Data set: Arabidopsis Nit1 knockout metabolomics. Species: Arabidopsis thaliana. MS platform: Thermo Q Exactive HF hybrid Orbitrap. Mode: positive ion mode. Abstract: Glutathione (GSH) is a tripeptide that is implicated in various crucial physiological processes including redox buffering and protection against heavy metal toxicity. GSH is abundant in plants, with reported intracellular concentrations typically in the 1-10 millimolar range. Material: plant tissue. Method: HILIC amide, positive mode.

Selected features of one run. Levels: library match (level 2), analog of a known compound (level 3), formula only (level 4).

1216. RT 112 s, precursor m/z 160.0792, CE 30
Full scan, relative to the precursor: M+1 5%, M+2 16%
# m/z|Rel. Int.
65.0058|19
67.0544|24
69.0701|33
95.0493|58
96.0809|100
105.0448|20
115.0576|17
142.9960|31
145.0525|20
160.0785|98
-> The ion is C7H14NOS+.
Peak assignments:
  65.0058: CH5OS+ (C6H9N lost)
  67.0544: C5H7+ (C2H7NOS lost)
  69.0701: C5H9+ (C2H5NOS lost)
  95.0493: C6H7O+ (CH7NS lost)
  96.0809: C6H10N+ (CH4OS lost)
  115.0576: C6H11S+ (CH3NO lost)
  160.0785: C7H14NOS+ (precursor)

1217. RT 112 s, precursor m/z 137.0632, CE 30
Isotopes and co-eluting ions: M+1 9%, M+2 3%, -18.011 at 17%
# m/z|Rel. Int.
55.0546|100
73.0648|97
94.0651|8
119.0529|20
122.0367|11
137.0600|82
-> Ion C5H13O2S+, likely [M+H]+ of C5H12O2S; structure open.
Peak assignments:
  55.0546: C4H7+ (CH6O2S lost)
  73.0648: C4H9O+ (CH4OS lost)
  119.0529: C5H11OS+ (H2O lost)

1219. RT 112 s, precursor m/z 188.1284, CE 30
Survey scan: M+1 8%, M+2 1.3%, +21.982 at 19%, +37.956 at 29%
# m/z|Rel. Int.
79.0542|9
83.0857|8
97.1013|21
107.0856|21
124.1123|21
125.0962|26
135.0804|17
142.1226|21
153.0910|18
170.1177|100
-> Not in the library, but it fragments like Azelaic acid (O=C(O)CCCCCCCC(=O)O) offset by -0.9840 = +HN -O. (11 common, 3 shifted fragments) Likely C9H17NO3, observed as [M+H]+. The link is tentative.
Peak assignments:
  79.0542: C6H7+
  83.0857: C6H11+
  97.1013: C7H13+ (C2H5NO3 lost)
  107.0856: C8H11+ (CH7NO3 lost)
  124.1123: C8H14N+ (CH2O2 + H2O lost)
  125.0962: C8H13O+ (CH5NO2 lost)
  135.0804: C9H11O+ (2 H2O + NH3 lost)
  142.1226: C8H16NO+ (CH2O2 lost)
  153.0910: C9H13O2+ (H2O + NH3 lost)
  170.1177: C9H16NO2+ (H2O lost)

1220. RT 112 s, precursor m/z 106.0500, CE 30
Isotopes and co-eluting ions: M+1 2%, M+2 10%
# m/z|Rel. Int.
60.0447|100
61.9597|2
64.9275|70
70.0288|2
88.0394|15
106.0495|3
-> Ion C3H8NO3+, likely [M+H]+ of C3H7NO3; structure open.
Chance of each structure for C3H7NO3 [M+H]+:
  SERINE, NC(CO)C(=O)O, p=41%
  not listed, p=59%
Peak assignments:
  60.0447: C2H6NO+ (CH2O2 lost)
  88.0394: C3H6NO2+ (H2O lost)
  106.0495: C3H8NO3+ (precursor)

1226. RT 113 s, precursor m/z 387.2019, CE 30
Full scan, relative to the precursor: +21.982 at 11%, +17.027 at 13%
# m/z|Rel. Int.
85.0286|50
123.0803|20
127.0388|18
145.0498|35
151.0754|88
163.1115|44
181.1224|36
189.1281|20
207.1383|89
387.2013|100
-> The ion is C19H31O8+.
Peak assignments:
  85.0286: C4H5O2+
  123.0803: C8H11O+
  127.0388: C6H7O3+
  145.0498: C6H9O4+
  151.0754: C9H11O2+
  163.1115: C11H15O+
  181.1224: C11H17O2+
  189.1281: C13H17O+
  207.1383: C13H19O2+
  387.2013: C19H31O8+ (precursor)

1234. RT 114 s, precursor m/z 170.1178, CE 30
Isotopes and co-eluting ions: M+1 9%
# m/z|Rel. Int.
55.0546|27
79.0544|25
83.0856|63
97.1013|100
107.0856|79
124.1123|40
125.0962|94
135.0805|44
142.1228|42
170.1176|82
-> The ion is C9H16NO2+.
Peak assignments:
  55.0546: C4H7+
  79.0544: C6H7+ (C3H9NO2 lost)
  83.0856: C6H11+ (C3H5NO2 lost)
  97.1013: C7H13+ (C2H3NO2 lost)
  107.0856: C8H11+ (CH5NO2 lost)
  124.1123: C8H14N+ (CH2O2 lost)
  125.0962: C8H13O+ (CH3NO lost)
  135.0805: C9H11O+ (H2O + NH3 lost)
  142.1228: C8H16NO+ (CO lost)
  170.1176: C9H16NO2+ (precursor)

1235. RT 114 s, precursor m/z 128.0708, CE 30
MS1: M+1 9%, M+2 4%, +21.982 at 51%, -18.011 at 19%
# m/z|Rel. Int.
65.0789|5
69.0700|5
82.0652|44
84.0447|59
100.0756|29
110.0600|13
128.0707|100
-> The ion is C6H10NO2+.
Peak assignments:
  69.0700: C5H9+ (CHNO2 lost)
  82.0652: C5H8N+ (CH2O2 lost)
  84.0447: C4H6NO+ (C2H4O lost)
  100.0756: C5H10NO+ (CO lost)
  110.0600: C6H8NO+ (H2O lost)
  128.0707: C6H10NO2+ (precursor)

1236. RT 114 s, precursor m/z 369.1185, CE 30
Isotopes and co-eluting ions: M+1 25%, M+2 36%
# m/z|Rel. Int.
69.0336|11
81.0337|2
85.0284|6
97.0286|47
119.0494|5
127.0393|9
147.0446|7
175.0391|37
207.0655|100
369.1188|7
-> The ion is C17H21O9+.
Peak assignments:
  69.0336: C4H5O+
  85.0284: C4H5O2+
  97.0286: C5H5O2+
  119.0494: C8H7O+
  127.0393: C6H7O3+
  147.0446: C9H7O2+
  175.0391: C10H7O3+
  207.0655: C11H11O4+
  369.1188: C17H21O9+ (precursor)

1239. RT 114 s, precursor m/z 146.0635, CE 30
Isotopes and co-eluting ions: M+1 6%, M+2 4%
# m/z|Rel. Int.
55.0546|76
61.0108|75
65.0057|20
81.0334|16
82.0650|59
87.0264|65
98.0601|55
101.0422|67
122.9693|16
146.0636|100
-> The ion is C6H12NOS+.
Peak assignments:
  55.0546: C4H7+ (C2H5NOS lost)
  61.0108: C2H5S+ (C4H7NO lost)
  65.0057: CH5OS+ (C5H7N lost)
  81.0334: C5H5O+ (CH7NS lost)
  82.0650: C5H8N+ (CH4OS lost)
  87.0264: C4H7S+ (C2H5NO lost)
  98.0601: C5H8NO+ (CH4S lost)
  101.0422: C5H9S+ (CH3NO lost)
  146.0636: C6H12NOS+ (precursor)

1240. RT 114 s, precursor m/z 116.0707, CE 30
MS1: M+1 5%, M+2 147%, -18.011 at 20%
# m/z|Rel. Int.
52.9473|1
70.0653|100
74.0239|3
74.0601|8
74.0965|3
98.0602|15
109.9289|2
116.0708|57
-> Ion C5H10NO2+, likely [M+H]+ of C5H9NO2; structure open.
Peak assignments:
  70.0653: C4H8N+ (CH2O2 lost)
  74.0601: C3H8NO+ (C2H2O lost)
  98.0602: C5H8NO+ (H2O lost)
  116.0708: C5H10NO2+ (precursor)

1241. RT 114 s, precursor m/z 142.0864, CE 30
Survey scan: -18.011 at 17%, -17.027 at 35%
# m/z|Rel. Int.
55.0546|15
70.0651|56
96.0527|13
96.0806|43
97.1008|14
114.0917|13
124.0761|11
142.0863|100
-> The ion is C7H12NO2+.
Peak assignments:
  55.0546: C4H7+ (C3H5NO2 lost)
  70.0651: C4H8N+ (C3H4O2 lost)
  96.0806: C6H10N+ (CH2O2 lost)
  114.0917: C6H12NO+ (CO lost)
  124.0761: C7H10NO+ (H2O lost)
  142.0863: C7H12NO2+ (precursor)

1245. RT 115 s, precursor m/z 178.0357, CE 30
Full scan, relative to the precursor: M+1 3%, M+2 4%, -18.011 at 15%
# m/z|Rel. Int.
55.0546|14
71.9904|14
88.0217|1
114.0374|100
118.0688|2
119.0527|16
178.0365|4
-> [M+H]+, C6H11NOS2, S=C=NCCCCS(C)=O, sulforaphane [level 2].
Peak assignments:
  55.0546: C4H7+
  71.9904: C2H2NS+
  114.0374: C5H8NS+ (piece *CCCCN=C=S)
  118.0688: C5H12NS+ (COS lost)
  119.0527: C5H11OS+ (piece *CCCCS(C)=O)
  178.0365: C6H12NOS2+ (precursor)
